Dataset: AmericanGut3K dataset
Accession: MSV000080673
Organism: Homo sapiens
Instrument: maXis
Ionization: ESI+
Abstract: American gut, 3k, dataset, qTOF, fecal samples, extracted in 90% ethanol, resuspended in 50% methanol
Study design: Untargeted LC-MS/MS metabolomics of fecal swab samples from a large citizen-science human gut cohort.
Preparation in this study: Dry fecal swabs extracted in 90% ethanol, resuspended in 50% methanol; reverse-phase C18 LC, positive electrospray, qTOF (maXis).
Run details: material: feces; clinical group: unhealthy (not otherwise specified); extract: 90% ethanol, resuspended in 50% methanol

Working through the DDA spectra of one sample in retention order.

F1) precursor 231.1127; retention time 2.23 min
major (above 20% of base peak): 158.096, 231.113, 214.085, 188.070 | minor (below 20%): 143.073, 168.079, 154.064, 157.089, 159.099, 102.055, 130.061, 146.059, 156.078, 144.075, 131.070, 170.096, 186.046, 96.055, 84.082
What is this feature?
Level 2: Tetrahydroharman-3-carboxylic acid | C13H14N2O2 | [M+H]+ | CC1NC(C(=O)O)Cc2c1[nH]c1ccccc21.
Peak assignments: 102.055 C4H8NO2+; 143.073 C10H9N+•; 146.059 C9H8NO+; 158.096 C11H12N+; 170.096 C12H12N+; 188.070 C11H10NO2+; 214.085 C13H12NO2+; 231.113 precursor

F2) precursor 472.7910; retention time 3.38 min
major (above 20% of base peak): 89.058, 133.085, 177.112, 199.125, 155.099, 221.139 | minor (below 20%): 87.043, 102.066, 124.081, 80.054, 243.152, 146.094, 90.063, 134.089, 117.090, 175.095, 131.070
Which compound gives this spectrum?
Unknown.

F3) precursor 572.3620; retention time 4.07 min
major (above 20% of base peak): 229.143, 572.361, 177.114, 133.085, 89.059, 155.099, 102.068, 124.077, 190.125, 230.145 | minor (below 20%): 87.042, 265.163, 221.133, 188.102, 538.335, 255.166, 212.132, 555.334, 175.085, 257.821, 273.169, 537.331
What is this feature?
The ion is C26H54NO12+. Confidence 0.97.
Peak assignments: 89.059 C4H9O2+; 133.085 C6H13O3+; 221.133 C17H17+; 229.143 C12H21O4+; 265.163 C12H25O6+; 273.169 C14H25O5+; 555.334 C26H51O12+; 572.361 precursor

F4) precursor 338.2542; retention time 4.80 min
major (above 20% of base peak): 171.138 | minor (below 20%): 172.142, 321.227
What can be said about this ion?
The ion is C16H36NO6+. This ion alone may not settle the call. Confidence 0.98.
Peak assignments: 171.138 C10H19O2+; 321.227 C16H33O6+

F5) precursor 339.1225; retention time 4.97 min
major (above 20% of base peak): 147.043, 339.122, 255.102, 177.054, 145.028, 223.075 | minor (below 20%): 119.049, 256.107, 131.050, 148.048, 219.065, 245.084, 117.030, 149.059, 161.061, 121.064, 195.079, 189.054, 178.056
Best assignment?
[M+H]+ of Demethoxycurcumin (C20H18O5); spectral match. C(=O)(C=Cc1ccc(O)c(OC)c1)CC(=O)C=Cc1ccc(O)cc1. Belongs to Diarylheptanoids.
Peak assignments: 119.049 C8H7O+ (*C=Cc1ccc(O)cc1); 121.064 C8H9O+ (*C=Cc1ccc(O)cc1); 145.028 C9H5O2+; 147.043 C9H7O2+ coumaroyl acylium; 149.059 C9H9O2+; 177.054 C10H9O3+ feruloyl acylium; 189.054 C11H9O3+; 195.079 C14H11O+; 219.065 C12H11O4+ (*C(=O)CC(=O)C=Cc1ccc(O)c(OC)c1); 223.075 C15H11O2+; 255.102 C16H15O3+; 339.122 precursor

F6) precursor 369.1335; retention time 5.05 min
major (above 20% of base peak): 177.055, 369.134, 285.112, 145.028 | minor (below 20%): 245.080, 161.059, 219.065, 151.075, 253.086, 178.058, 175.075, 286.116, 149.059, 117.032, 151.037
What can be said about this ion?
Level 2: curcumin | C21H20O6 | [M+H]+ | COc1cc(C=CC(=O)CC(=O)C=Cc2ccc(O)c(OC)c2)ccc1O Could also be COc1ccc(C=CC(=O)CC(=O)C=Cc2cccc(O)c2OC)cc1O.
Peak assignments: 145.028 C9H5O2+; 151.075 C9H11O2+; 161.059 C10H9O2+; 175.075 C11H11O2+; 177.055 C10H9O3+; 219.065 C12H11O4+; 245.080 C14H13O4+; 253.086 C16H13O3+; 285.112 C17H17O4+; 369.134 precursor

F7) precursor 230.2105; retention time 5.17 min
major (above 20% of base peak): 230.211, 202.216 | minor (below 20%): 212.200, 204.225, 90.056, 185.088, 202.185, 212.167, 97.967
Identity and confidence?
Likely formula C13H27NO2 ([M+H]+, ion C13H28NO2+). Confidence 0.95.
Peak assignments: 90.056 C3H8NO2+; 202.216 C12H28NO+; 212.200 C13H26NO+; 230.211 precursor

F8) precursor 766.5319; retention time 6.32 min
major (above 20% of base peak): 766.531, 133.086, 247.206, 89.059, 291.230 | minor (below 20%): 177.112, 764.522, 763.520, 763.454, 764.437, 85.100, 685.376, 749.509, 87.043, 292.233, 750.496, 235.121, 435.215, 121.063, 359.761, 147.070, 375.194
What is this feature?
The ion is C39H76NO13+. Confidence 0.93.
Peak assignments: 85.100 C6H13+; 87.043 C4H7O2+; 89.059 C4H9O2+; 133.086 C6H13O3+; 235.121 C13H17NO3+•; 247.206 C17H27O+; 291.230 C19H31O2+; 375.194 C25H27O3+; 750.496 C38H72NO13+; 766.531 precursor

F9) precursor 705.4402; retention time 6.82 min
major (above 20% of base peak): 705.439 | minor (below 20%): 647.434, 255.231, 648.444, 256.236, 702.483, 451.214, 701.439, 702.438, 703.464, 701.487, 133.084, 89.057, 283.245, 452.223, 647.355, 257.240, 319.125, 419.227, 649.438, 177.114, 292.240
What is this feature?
Likely formula C34H66O13 ([M+Na]+, ion C34H66NaO13+). Confidence 0.91.
Peak assignments: 255.231 C16H31O2+; 419.227 C20H35O9+; 705.439 precursor
Possible structures for C34H66O13 [M+Na]+ (probability): CCCCCCCCCCCCCC(=O)OCCOCCOCCOCCOCCOCCOCCOCCOCCOCC(=O)O (in silico): 0.22; other: 0.78

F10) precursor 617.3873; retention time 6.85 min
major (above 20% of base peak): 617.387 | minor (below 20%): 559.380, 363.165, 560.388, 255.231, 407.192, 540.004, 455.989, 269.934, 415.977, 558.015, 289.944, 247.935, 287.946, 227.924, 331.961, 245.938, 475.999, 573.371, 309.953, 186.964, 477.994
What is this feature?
Likely formula C30H58O11 ([M+Na]+, ion C30H58NaO11+). Confidence 0.91.
Peak assignments: 255.231 C16H31O2+; 363.165 C16H27O9+; 407.192 C18H31O10+; 617.387 precursor
Possible structures for C30H58O11 [M+Na]+ (probability): CCCCCCCCCCCCCC(=O)OCCOCCOCCOCCOCCOCCOCCOCC(=O)O (in silico): 0.18; other: 0.82

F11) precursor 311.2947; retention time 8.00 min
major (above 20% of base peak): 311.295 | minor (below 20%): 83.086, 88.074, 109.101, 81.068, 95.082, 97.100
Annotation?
The ion is C20H39O2+. Confidence 1.00.
Peak assignments: 83.086 C6H11+; 97.100 C7H13+; 109.101 C8H13+; 311.295 precursor
